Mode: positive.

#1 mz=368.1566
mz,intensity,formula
57.070,12,C4H9+
69.034,3,
120.081,4,
152.057,100,C5H6N5O+
153.060,5,
217.107,26,C10H17O5+
ID: Ion C15H22N5O6+, likely [M+H]+ of C15H21N5O6; structure open. Class: Purine nucleosides. RT 2.9 min.
Possible structures for C15H21N5O6 [M+H]+ (probability): CC(C)CC(=O)Nc1nc2c(ncn2C2OC(CO)C(O)C2O)c(=O)[nH]1 (in silico) 0.16; something else 0.84

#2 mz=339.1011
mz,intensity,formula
70.065,5,C4H8N+
86.096,20,C5H12N+
91.889,6,
94.019,3,
100.022,17,C4H6NS+
105.001,8,C3H5O2S+
105.929,3,
120.081,29,C8H10N+
146.027,100,C5H8NO2S+
147.031,7,
163.086,3,
202.081,3,
215.773,4,
242.087,4,
248.286,4,
293.095,5,C14H17N2O3S+ loss of CH2O2
321.731,3,
339.100,6,precursor
ID: Ion C15H19N2O5S+, likely [M+H]+ of C15H18N2O5S; structure open. RT 3.0 min.
Possible structures for C15H18N2O5S [M+H]+ (probability): CC1(C(=O)NC(Cc2ccccc2)C(=O)O)NC(C(=O)O)CS1 (in silico) 0.19; O=C(O)C(Cc1ccccc1)NC(=O)C1CSCC(C(=O)O)N1 (in silico) 0.03; something else 0.78

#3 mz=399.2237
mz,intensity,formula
70.065,20,C4H8N+
71.086,5,C5H11+
72.081,8,C4H10N+
74.060,6,C3H8NO+
84.081,5,C5H10N+
86.097,100,C5H12N+
87.100,7,
91.890,4,
116.071,13,C5H10NO2+
129.066,4,C5H9N2O2+
129.103,4,
132.102,71,C6H14NO2+
141.103,9,C7H13N2O+
143.118,11,C7H15N2O+
159.092,4,C10H11N2+
169.097,7,C8H13N2O2+
189.124,9,C8H17N2O3+
197.129,12,C10H17N2O2+
211.108,47,C10H15N2O3+
212.111,8,
268.129,7,C12H18N3O4+
381.211,5,
ID: Ion C18H31N4O6+, likely [M+H]+ of C18H30N4O6; structure open. RT 3.0 min.

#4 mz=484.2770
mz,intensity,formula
70.065,20,C4H8N+
72.081,16,C4H10N+
84.045,40,C4H6NO+
84.081,10,C5H10N+
86.097,100,C5H12N+
101.071,49,C4H9N2O+
113.133,6,C8H17+
120.081,14,C8H10N+
129.066,20,C5H9N2O2+
129.102,13,C6H13N2O+
132.102,8,C6H14NO2+
155.899,6,
197.129,41,C10H17N2O2+
225.123,10,C11H17N2O3+
242.150,26,C11H20N3O3+
265.996,6,
298.003,7,
340.765,6,
364.845,7,
398.867,7,
407.957,6,
444.023,8,
ID: The ion is C22H38N5O7+. RT 3.0 min.

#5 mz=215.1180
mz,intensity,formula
55.055,1,C4H7+
72.081,2,C4H10N+
73.084,1,
73.096,1,
80.050,2,C5H6N+
80.948,6,
83.877,1,
90.977,1,
97.065,2,C6H9O+
100.112,2,
121.076,5,C7H9N2+ loss of C6H6O
123.081,1,
139.087,19,C7H11N2O+ loss of C6H4
140.090,2,
177.862,1,
192.978,2,
198.186,1,
215.118,100,precursor
ID: Ion C13H15N2O+, likely [M+H]+ of C13H14N2O; structure open. RT 3.1 min.

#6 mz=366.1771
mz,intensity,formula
57.070,9,C4H9+
69.034,16,C4H5O+
97.028,14,C5H5O2+
136.062,100,C5H6N5+
137.065,4,
231.123,31,C11H19O5+
366.177,6,precursor
ID: Ion C16H24N5O5+, likely [M+H]+ of C16H23N5O5; structure open. RT 3.2 min.

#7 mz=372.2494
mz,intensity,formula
55.926,4,
84.081,33,C5H10N+
85.065,8,C5H9O+
86.096,49,C5H12N+
90.977,16,
129.102,100,C6H13N2O+
130.106,7,
132.102,7,C6H14NO2+
170.060,11,C11H8NO+
241.154,13,C12H21N2O3+
259.165,25,C12H23N2O4+
281.751,5,
324.750,6,
372.249,31,precursor
ID: Ion C18H34N3O5+, likely [M+H]+ of C18H33N3O5; structure open. Class: Carboxylic acids and derivatives. RT 3.3 min.

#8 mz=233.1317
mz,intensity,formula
57.070,39,C4H9+
72.045,6,C3H6NO+
78.037,4,
85.065,17,C5H9O+
86.096,12,C5H12N+
102.037,11,C4H8NS+
114.037,6,C5H8NS+
114.092,5,C6H12NO+
131.064,9,C5H11N2S+
132.048,19,C5H10NOS+
149.074,41,C5H13N2OS+ loss of C5H8O
156.102,100,C8H14NO2+ loss of C2H7NS
157.105,10,
164.930,3,
233.132,16,precursor
ID: Ion C10H21N2O2S+, likely [M+H]+ of C10H20N2O2S; structure open. Class: Carboxylic acids and derivatives. RT 3.4 min.
Possible structures for C10H20N2O2S [M+H]+ (probability): CCC(C)C(=O)NCCC(=O)NCCS (in silico) 0.15; something else 0.85

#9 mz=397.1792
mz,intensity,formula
72.045,10,C3H6NO+
80.948,8,
91.054,26,C7H7+
91.889,8,
99.055,7,C4H7N2O+
102.037,13,C4H8NS+
114.037,6,C5H8NS+
120.048,8,C4H10NOS+
120.081,23,C8H10N+
131.064,8,C5H11N2S+
132.048,15,C5H10NOS+
148.076,6,C9H10NO+
149.075,41,C5H13N2OS+
159.059,9,C6H11N2OS+
190.087,100,C11H12NO2+
191.090,16,
200.207,5,
236.147,5,C14H22NS+
267.116,88,C13H19N2O2S+
268.120,13,
379.169,27,C19H27N2O4S+ loss of H2O
380.171,7,
ID: Ion C19H29N2O5S+, likely [M+H]+ of C19H28N2O5S; structure open. RT 3.5 min.
Possible structures for C19H28N2O5S [M+H]+ (probability): CC(C)(CO)C(O)C(=O)NCCC(=O)NCCSC(=O)Cc1ccccc1 (in silico) 0.21; something else 0.79

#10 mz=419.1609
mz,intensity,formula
80.948,8,
83.959,3,
90.977,9,
115.042,4,C8H5N+•
124.087,3,
214.844,3,
221.190,4,C15H25O+
266.100,3,
289.098,12,C13H18N2NaO2S+
311.682,3,
345.088,6,C15H18N2NaO4S+ loss of C4H10O
397.682,4,
419.161,100,precursor
ID: Ion C19H28N2NaO5S+, likely [M+Na]+ of C19H28N2O5S; structure open. This ion alone may not settle the call. RT 3.5 min.

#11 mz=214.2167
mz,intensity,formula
55.055,6,C4H7+
57.070,6,C4H9+
62.982,7,
67.055,10,C5H7+
69.070,8,C5H9+
70.065,14,C4H8N+
71.049,13,C4H7O+
72.081,14,C4H10N+
72.899,6,
81.070,22,C6H9+
83.086,13,C6H11+
88.076,14,C4H10NO+
95.085,26,C7H11+
97.101,12,C7H13+
100.112,37,C6H14N+
105.070,6,
109.101,12,C8H13+
116.071,9,
141.838,7,
169.170,12,
194.945,7,
214.217,100,precursor
ID: The ion is C13H28NO+. RT 4.2 min.

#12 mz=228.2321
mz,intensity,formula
55.055,6,C4H7+
56.050,1,C3H6N+
57.070,3,C4H9+
60.045,2,C2H6NO+
67.055,7,C5H7+
69.070,11,C5H9+
70.065,2,C4H8N+
71.049,6,C4H7O+
71.086,2,C5H11+
81.070,16,C6H9+
83.086,10,C6H11+
90.977,3,
95.086,14,C7H11+
96.089,1,
97.101,8,C7H13+
109.101,11,C8H13+
111.117,2,C8H15+
123.117,5,C9H15+
133.101,2,
175.148,3,
210.222,3,C14H28N+ loss of H2O
228.232,100,precursor
ID: The ion is C14H30NO+. RT 4.4 min.

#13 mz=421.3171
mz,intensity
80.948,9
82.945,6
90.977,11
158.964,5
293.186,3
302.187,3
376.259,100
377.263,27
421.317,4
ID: Unassigned. RT 4.6 min.

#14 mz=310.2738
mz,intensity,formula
60.045,7,C2H6NO+
61.007,5,
69.070,9,C5H9+
71.891,6,
73.005,6,
83.086,12,C6H11+
90.977,35,
105.070,22,C8H9+
106.951,12,
110.060,9,C6H8NO+
121.101,7,C9H13+
176.066,10,
184.889,19,
186.899,7,
202.246,8,
264.269,9,C18H34N+ loss of CH2O2
273.765,8,
275.338,7,
292.263,100,C19H34NO+ loss of H2O
293.267,16,
297.920,8,
ID: The ion is C19H36NO2+. RT 6.0 min.

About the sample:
Sample origin: Bacteroides fragilis
Instrument: Q Exactive
Preparation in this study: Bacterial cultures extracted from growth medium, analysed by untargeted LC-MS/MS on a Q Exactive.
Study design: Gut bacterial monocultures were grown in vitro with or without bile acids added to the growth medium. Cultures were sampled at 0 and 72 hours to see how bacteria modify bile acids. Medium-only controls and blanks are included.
Strain: G000009925 | Bacteroides fragilis NCTC 9343
Material: bacterial culture
Treatment: no bile acids (control)
Time: 72 h
Project: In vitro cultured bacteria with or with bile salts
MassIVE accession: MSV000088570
